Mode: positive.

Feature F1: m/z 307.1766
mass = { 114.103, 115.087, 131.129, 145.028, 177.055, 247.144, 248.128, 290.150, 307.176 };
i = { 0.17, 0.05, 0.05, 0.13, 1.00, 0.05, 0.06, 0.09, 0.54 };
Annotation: Feruloyl agmatine, C15H22N4O3, [M+H]+, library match (level 2). SMILES C(CCCNC(=O)C=Cc1ccc(O)c(OC)c1)N=C(N)N. tR 0.6 min.
Peak assignments: 114.103: C5H12N3+ from *CCCCN=C(N)N; 131.129: C5H15N4+ from *NCCCCN=C(N)N; 145.028: C9H5O2+; 177.055: C10H9O3+ feruloyl acylium; 307.176: C15H23N4O3+ precursor

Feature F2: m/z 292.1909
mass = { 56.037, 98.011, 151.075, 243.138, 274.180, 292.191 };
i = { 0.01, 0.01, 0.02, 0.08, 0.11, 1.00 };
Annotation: Likely formula C17H25NO3 ([M+H]+, ion C17H26NO3+). tR 0.6 min.
Peak assignments: 151.075: C9H11O2+; 243.138: C16H19O2+; 274.180: C17H24NO2+; 292.191: C17H26NO3+ precursor
Chance of each structure for C17H25NO3 [M+H]+: COc1cc2c(cc1OC)C1(CCC(O)CC1)CN(C)C2, p=0.33; CN1CCCC23C(=O)CC4CC2CC(=O)C3(CC(O)C1)C4, p=0.18; CN1CCCC23C(=O)CC4CC2CC(=O)C3(C4)C(O)CC1, p=0.09; something else, p=0.40

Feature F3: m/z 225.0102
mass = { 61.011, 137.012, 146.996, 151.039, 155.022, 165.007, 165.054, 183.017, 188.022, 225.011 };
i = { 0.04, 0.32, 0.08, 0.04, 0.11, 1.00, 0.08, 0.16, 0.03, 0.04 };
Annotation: Tentative composition C7H10KN2O2S+. tR 0.6 min.
Peak assignments: 137.012: C4H6KN2O+; 146.996: C5H4KN2O+; 155.022: C4H8KN2O2+; 165.007: C5H6KN2O2+; 225.011: C7H10KN2O2S+ precursor

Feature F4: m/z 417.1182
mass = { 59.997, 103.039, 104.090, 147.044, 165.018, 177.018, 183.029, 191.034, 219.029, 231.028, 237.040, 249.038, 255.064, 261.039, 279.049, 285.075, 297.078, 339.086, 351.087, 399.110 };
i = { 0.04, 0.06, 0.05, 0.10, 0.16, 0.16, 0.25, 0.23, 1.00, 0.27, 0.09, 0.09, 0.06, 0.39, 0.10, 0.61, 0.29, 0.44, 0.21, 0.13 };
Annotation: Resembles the [M+H-H2O]+ spectrum of 1,5-anhydro-1-[2,4,6-trihydroxy-3-(4-hydroxybenzoyl)phenyl]-d-glucitol (O=C(c1ccc(O)cc1)c1c(O)cc(O)c(C2OC(CO)C(O)C(O)C2O)c1O, m/z 391.1024); the precursor differs by +C2H2. Ion formula C21H21O9+. Probably C2H2 more (two carbons and a double bond); the site is not known. The formula is firmer than the structure. tR 0.7 min.
Peak assignments: 147.044: C9H7O2+; 165.018: C8H5O4+; 191.034: C10H7O4+; 219.029: C11H7O5+; 231.028: C12H7O5+; 261.039: C13H9O6+; 285.075: C16H13O5+; 339.086: C19H15O6+; 351.087: C20H15O6+

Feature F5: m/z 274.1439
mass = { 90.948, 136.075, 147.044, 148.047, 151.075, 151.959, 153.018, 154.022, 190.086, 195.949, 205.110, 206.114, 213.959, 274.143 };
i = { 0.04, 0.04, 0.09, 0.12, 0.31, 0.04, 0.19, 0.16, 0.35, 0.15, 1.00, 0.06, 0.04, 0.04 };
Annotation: The ion is C16H20NO3+. tR 1.0 min.
Peak assignments: 147.044: C9H7O2+; 151.075: C9H11O2+; 190.086: C11H12NO2+; 205.110: C12H15NO2+•; 274.143: C16H20NO3+ precursor

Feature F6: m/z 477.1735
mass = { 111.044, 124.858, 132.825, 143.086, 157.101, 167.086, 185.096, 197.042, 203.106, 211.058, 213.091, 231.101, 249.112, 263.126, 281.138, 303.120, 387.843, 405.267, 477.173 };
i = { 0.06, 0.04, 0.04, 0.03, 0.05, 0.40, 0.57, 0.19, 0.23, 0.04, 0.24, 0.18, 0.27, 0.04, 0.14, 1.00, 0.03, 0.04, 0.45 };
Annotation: Likely formula C22H30O10 ([M+Na]+, ion C22H30NaO10+). Likely class: Carboxylic acids and derivatives. tR 1.4 min.
Peak assignments: 111.044: C6H7O2+; 157.101: C12H13+; 167.086: C13H11+; 185.096: C13H13O+; 197.042: C7H10NaO5+; 203.106: C13H15O2+; 211.058: C8H12NaO5+; 213.091: C14H13O2+; 231.101: C14H15O3+; 249.112: C14H17O4+; 281.138: C15H21O5+; 303.120: C15H20NaO5+; 477.173: C22H30NaO10+ precursor
Chance of each structure for C22H30O10 [M+Na]+: C=C(C(=O)OC1CC2(C)C(O)CCC(=O)C2C(O)C1C(=C)C(=O)OC)C(O)COC(C)=O (in silico), p=0.16; C=C(C(=O)OC)C1C(OC(=O)C(=CCOC(C)=O)CO)CC2(C)C(O)CCC(=O)C2C1O (in silico), p=0.05; something else, p=0.79

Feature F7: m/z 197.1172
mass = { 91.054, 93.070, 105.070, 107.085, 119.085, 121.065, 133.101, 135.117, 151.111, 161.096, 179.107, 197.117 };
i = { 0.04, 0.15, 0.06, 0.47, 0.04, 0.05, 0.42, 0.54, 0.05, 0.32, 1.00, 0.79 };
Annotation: [M+H]+, C11H16O3, CC1(C)CC(O)CC2(C)OC(=O)C=C12, Loliolide [level 2]. tR 1.5 min.
Peak assignments: 91.054: C7H7+; 93.070: C7H9+; 105.070: C8H9+; 107.085: C8H11+; 119.085: C9H11+; 121.065: C8H9O+; 133.101: C10H13+; 135.117: C10H15+; 151.111: C10H15O+; 161.096: C11H13O+; 179.107: C11H15O2+; 197.117: C11H17O3+ precursor

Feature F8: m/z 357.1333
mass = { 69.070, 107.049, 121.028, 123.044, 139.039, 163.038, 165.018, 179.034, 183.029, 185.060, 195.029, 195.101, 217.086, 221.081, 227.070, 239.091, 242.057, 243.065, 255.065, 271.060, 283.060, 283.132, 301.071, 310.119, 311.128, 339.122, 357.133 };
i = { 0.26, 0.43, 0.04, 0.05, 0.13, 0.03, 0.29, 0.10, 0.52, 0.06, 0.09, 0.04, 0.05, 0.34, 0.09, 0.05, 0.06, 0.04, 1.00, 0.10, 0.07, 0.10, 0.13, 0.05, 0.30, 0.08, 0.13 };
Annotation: The ion is C20H21O6+. tR 2.4 min.
Peak assignments: 69.070: C5H9+; 107.049: C7H7O+; 121.028: C7H5O2+; 123.044: C7H7O2+; 139.039: C7H7O3+; 165.018: C8H5O4+; 179.034: C9H7O4+; 183.029: C8H7O5+; 185.060: C12H9O2+; 195.029: C9H7O5+; 195.101: C11H15O3+; 217.086: C13H13O3+; 221.081: C12H13O4+; 227.070: C14H11O3+; 239.091: C12H15O5+; 243.065: C14H11O4+; 255.065: C15H11O4+; 271.060: C15H11O5+; 283.060: C16H11O5+; 283.132: C18H19O3+; 301.071: C16H13O6+; 311.128: C19H19O4+; 339.122: C20H19O5+; 357.133: C20H21O6+ precursor

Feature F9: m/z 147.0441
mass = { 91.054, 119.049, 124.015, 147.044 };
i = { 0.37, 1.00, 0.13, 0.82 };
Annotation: The ion is C9H7O2+. tR 2.9 min.
Peak assignments: 91.054: C7H7+; 119.049: C8H7O+; 147.044: C9H7O2+ precursor

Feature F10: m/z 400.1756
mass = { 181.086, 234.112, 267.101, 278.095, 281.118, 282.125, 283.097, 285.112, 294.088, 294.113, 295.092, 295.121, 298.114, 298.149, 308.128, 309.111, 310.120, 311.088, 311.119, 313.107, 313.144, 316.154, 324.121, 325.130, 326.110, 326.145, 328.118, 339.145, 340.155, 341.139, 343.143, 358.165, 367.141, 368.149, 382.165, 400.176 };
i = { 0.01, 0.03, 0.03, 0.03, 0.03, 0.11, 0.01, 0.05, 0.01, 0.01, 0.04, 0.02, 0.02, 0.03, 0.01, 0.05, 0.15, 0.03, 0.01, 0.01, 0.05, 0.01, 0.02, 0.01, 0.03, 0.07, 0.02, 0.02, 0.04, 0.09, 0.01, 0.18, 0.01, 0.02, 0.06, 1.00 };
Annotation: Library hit: Colchicine; C22H25NO6; [M+H]+; COc1cc2c(c(OC)c1OC)-c1ccc(OC)c(=O)cc1C(NC(C)=O)CC2. tR 3.0 min.
Peak assignments: 181.086: C10H13O3+; 234.112: C13H16NO3+; 267.101: C17H15O3+; 281.118: C18H17O3+; 282.125: C18H18O3+•; 283.097: C17H15O4+; 285.112: C17H17O4+; 295.121: C18H17NO3+•; 308.128: C19H18NO3+; 309.111: C19H17O4+; 310.120: C19H18O4+•; 313.107: C18H17O5+; 313.144: C19H21O4+; 316.154: C18H22NO4+; 328.118: C18H18NO5+; 340.155: C20H22NO4+; 341.139: C20H21O5+ from *C1CCc2cc(OC)c(OC)c(OC)c2-c2ccc(OC)c(=O)cc21; 358.165: C20H24NO5+; 382.165: C22H24NO5+; 400.176: C22H26NO6+ precursor

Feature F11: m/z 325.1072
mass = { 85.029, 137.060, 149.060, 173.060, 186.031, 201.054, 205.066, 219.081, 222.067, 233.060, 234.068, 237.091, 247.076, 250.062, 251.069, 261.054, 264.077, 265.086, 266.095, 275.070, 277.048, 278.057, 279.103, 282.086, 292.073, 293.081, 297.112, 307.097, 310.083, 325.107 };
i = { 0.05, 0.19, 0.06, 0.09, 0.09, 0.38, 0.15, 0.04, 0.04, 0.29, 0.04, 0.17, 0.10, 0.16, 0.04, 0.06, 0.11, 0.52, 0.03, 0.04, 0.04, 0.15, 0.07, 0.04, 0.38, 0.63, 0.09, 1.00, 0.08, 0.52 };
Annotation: The ion is C19H17O5+. tR 3.1 min.
Peak assignments: 85.029: C4H5O2+; 137.060: C8H9O2+; 149.060: C9H9O2+; 173.060: C11H9O2+; 201.054: C12H9O3+; 205.066: C15H9O+; 233.060: C16H9O2+; 237.091: C16H13O2+; 247.076: C17H11O2+; 250.062: C16H10O3+•; 251.069: C16H11O3+; 261.054: C17H9O3+; 264.077: C17H12O3+•; 265.086: C17H13O3+; 277.048: C17H9O4+; 278.057: C17H10O4+•; 279.103: C18H15O3+; 292.073: C18H12O4+•; 293.081: C18H13O4+; 297.112: C18H17O4+; 307.097: C19H15O4+; 325.107: C19H17O5+ precursor

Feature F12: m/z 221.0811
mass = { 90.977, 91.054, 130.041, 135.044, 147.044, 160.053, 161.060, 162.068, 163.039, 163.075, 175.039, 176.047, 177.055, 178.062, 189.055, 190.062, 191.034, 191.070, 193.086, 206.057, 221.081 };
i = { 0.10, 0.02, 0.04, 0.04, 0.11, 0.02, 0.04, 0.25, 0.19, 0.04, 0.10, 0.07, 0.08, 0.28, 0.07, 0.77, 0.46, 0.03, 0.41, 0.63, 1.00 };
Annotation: 3,4,5-Trimethoxycinnamic acid, C12H14O5, [M+H-H2O]+, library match (level 2). SMILES COc1cc(C=CC(=O)O)cc(OC)c1OC. tR 3.2 min.
Peak assignments: 135.044: C8H7O2+; 147.044: C9H7O2+ coumaroyl acylium; 161.060: C10H9O2+; 162.068: C10H10O2+•; 163.039: C9H7O3+ caffeoyl acylium; 163.075: C10H11O2+; 175.039: C10H7O3+; 177.055: C10H9O3+ feruloyl acylium; 178.062: C10H10O3+•; 189.055: C11H9O3+; 190.062: C11H10O3+•; 191.034: C10H7O4+; 191.070: C11H11O3+; 193.086: C11H13O3+; 206.057: C11H10O4+•; 221.081: C12H13O4+ precursor

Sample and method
MS platform: Q Exactive
Study design: A library of natural product samples arranged in multi-well plates was profiled by LC-MS/MS in positive mode on a Q Exactive for GNPS spectral library building. No treatment comparison is designed.
Preparation in this study: Natural product library plates analysed by LC-MS/MS, Q Exactive, positive ionisation mode.
Material: natural product library plate
Method: Q Exactive, positive mode
Dataset: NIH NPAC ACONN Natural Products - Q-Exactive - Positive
